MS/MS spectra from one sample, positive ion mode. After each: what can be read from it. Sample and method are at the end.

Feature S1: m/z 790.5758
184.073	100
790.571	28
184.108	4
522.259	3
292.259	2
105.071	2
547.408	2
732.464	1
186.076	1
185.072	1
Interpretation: Lipid: PC O-38:7 (C46H80NO7P, [M+H]+). Observed at 828 s.

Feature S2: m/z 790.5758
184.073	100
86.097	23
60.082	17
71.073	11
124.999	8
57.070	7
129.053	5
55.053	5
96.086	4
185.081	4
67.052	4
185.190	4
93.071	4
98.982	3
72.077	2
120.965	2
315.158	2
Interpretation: ether phosphatidylcholine; PC O-38:7; C46H80NO7P; [M+H]+. Observed at 828 s.
Peaks:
m/z 124.999 C2H6O4P+
m/z 86.097 C5H12N+
m/z 57.070 C4H9+
m/z 55.053 C4H7+

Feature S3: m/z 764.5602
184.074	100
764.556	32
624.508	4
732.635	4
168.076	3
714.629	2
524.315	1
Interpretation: ether phosphatidylcholine; PC O-36:6; C44H78NO7P; [M+H]+. Sum composition; the individual chains are not resolved. Observed at 829 s.
Peaks:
m/z 764.556 C44H79NO7P+ (precursor)
m/z 624.508 C37H71NO4P+

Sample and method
Organism: Tunicata
MS platform: 6545 Q-TOF LC/MS
Preparation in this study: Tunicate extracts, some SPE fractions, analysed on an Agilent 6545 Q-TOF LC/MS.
Method: Agilent 6545 Q-TOF LC/MS
Material: tunicate
Study: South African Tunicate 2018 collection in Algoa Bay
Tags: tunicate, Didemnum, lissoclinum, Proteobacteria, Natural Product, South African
